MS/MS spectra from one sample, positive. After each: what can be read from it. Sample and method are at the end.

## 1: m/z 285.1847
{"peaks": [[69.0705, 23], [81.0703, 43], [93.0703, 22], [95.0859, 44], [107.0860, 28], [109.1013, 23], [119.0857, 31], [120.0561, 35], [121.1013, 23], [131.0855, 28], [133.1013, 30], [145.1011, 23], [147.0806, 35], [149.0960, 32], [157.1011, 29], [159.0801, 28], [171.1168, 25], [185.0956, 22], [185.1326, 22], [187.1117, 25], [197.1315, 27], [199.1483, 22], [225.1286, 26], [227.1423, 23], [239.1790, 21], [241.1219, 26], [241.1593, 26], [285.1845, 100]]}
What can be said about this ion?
The ion is C19H25O2+. RT 595 s.
Assigned peaks: 285.1845 C19H25O2+ (precursor); 241.1593 C17H21O+; 241.1219 C16H17O2+; 225.1286 C16H17O+; 199.1483 C15H19+; 187.1117 C13H15O+; 185.1326 C14H17+; 185.0956 C13H13O+; 171.1168 C13H15+; 159.0801 C11H11O+; 157.1011 C12H13+; 119.0857 C9H11+; 109.1013 C8H13+; 107.0860 C8H11+; 95.0859 C7H11+; 93.0703 C7H9+; 81.0703 C6H9+; 69.0705 C5H9+

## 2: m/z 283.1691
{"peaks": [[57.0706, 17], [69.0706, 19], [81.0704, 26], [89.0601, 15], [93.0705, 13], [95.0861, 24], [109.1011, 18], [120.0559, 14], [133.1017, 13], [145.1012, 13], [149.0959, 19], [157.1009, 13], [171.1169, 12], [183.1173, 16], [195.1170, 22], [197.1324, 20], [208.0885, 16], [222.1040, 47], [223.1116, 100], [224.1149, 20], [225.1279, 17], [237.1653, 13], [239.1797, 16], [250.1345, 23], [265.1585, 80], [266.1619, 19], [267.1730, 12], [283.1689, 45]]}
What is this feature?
The ion is C19H23O2+. RT 595 s.
Assigned peaks: 283.1689 C19H23O2+ (precursor); 265.1585 C19H21O+; 239.1797 C18H23+; 237.1653 C18H21+; 225.1279 C16H17O+; 223.1116 C16H15O+; 222.1040 C16H14O+•; 208.0885 C15H12O+•; 197.1324 C15H17+; 195.1170 C15H15+; 183.1173 C14H15+; 171.1169 C13H15+; 157.1009 C12H13+; 109.1011 C8H13+; 95.0861 C7H11+; 93.0705 C7H9+; 81.0704 C6H9+; 69.0706 C5H9+; 57.0706 C4H9+

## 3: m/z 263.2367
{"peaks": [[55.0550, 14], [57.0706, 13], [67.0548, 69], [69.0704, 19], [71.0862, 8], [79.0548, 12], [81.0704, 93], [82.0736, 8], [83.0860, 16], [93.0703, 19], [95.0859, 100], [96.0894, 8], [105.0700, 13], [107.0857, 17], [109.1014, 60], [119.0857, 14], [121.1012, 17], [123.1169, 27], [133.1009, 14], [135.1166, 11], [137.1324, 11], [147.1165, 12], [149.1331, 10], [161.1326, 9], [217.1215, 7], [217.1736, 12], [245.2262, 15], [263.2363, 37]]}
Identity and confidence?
The ion is C18H31O+. Likely class: Fatty Acyls. RT 597 s.
Assigned peaks: 263.2363 C18H31O+ (precursor); 245.2262 C18H29+; 161.1326 C12H17+; 149.1331 C11H17+; 147.1165 C11H15+; 137.1324 C10H17+; 135.1166 C10H15+; 123.1169 C9H15+; 119.0857 C9H11+; 109.1014 C8H13+; 107.0857 C8H11+; 105.0700 C8H9+; 95.0859 C7H11+; 93.0703 C7H9+; 83.0860 C6H11+; 81.0704 C6H9+; 79.0548 C6H7+; 71.0862 C5H11+; 69.0704 C5H9+; 67.0548 C5H7+; 57.0706 C4H9+; 55.0550 C4H7+

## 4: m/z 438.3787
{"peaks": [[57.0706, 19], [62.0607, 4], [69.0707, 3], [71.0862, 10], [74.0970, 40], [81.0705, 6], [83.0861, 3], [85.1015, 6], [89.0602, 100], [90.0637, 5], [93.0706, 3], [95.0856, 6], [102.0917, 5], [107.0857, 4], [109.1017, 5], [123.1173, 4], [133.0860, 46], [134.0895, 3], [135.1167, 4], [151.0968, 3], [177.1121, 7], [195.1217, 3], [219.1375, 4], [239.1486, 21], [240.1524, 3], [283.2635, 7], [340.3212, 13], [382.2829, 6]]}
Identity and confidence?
The ion is C23H52NO6+. Likely class: Organooxygen compounds. RT 598 s.
Assigned peaks: 340.3212 C21H42NO2+; 239.1486 C10H23O6+; 135.1167 C10H15+; 109.1017 C8H13+; 107.0857 C8H11+; 95.0856 C7H11+; 85.1015 C6H13+; 81.0705 C6H9+; 71.0862 C5H11+; 57.0706 C4H9+

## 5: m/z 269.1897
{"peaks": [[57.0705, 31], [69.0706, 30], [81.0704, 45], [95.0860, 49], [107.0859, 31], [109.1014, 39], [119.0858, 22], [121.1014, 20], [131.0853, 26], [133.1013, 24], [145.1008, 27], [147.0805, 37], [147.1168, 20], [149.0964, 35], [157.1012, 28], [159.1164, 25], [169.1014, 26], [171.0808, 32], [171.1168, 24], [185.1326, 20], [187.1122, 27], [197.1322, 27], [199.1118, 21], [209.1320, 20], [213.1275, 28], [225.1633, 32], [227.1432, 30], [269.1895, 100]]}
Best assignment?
The ion is C19H25O+. RT 598 s.
Assigned peaks: 269.1895 C19H25O+ (precursor); 227.1432 C16H19O+; 213.1275 C15H17O+; 209.1320 C16H17+; 199.1118 C14H15O+; 197.1322 C15H17+; 187.1122 C13H15O+; 185.1326 C14H17+; 171.1168 C13H15+; 171.0808 C12H11O+; 169.1014 C13H13+; 157.1012 C12H13+; 147.1168 C11H15+; 119.0858 C9H11+; 109.1014 C8H13+; 107.0859 C8H11+; 95.0860 C7H11+; 81.0704 C6H9+; 69.0706 C5H9+; 57.0705 C4H9+

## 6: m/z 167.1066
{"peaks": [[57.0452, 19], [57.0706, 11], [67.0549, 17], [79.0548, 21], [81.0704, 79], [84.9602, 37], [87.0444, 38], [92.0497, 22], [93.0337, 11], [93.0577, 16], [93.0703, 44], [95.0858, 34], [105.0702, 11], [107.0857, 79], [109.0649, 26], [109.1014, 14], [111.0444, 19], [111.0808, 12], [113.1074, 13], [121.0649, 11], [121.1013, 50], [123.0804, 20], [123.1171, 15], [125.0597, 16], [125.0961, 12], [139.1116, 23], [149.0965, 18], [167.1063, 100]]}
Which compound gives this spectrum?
Precursor ion composition C10H15O2+; no structure assigned. RT 600 s.
Assigned peaks: 167.1063 C10H15O2+ (precursor); 139.1116 C9H15O+; 125.0961 C8H13O+; 125.0597 C7H9O2+; 123.1171 C9H15+; 121.0649 C8H9O+; 111.0808 C7H11O+; 111.0444 C6H7O2+; 109.1014 C8H13+; 109.0649 C7H9O+; 107.0857 C8H11+; 105.0702 C8H9+; 95.0858 C7H11+; 93.0703 C7H9+; 93.0337 C6H5O+; 87.0444 C4H7O2+; 81.0704 C6H9+; 79.0548 C6H7+; 67.0549 C5H7+; 57.0706 C4H9+

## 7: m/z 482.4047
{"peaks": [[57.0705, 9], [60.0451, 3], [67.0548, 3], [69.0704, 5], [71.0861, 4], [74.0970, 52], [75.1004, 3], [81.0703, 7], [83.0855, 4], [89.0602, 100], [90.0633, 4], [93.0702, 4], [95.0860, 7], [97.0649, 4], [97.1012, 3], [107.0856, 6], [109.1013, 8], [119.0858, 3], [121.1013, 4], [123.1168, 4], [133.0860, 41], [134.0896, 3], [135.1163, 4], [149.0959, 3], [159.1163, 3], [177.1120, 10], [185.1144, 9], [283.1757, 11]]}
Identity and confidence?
The ion is C25H56NO7+. Likely class: Organooxygen compounds. RT 602 s.
Assigned peaks: 283.1757 C12H27O7+; 123.1168 C9H15+; 109.1013 C8H13+; 107.0856 C8H11+; 95.0860 C7H11+; 81.0703 C6H9+; 69.0704 C5H9+; 57.0705 C4H9+

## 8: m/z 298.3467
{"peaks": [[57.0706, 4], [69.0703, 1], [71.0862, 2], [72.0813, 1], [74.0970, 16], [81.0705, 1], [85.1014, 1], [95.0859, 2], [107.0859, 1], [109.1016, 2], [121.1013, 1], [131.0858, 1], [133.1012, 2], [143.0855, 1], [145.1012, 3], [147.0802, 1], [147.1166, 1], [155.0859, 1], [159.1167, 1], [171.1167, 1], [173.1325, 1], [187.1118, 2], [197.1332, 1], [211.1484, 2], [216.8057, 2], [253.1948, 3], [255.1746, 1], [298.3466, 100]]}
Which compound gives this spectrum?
The ion is C20H44N+. Likely class: Organonitrogen compounds. RT 608 s.
Assigned peaks: 298.3466 C20H44N+ (precursor); 85.1014 C6H13+; 74.0970 C4H12N+; 72.0813 C4H10N+; 71.0862 C5H11+; 69.0703 C5H9+; 57.0706 C4H9+

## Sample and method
Source given for the study: environmental samples
Mass spectrometer: Q Exactive HF
Preparation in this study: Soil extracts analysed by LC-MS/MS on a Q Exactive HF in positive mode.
Method: positive mode LC-MS/MS, Q Exactive HF
Material: forest soil
Setting: forest
Data set: Tuebingen Forest Soil Meta-Metabolome
Accession: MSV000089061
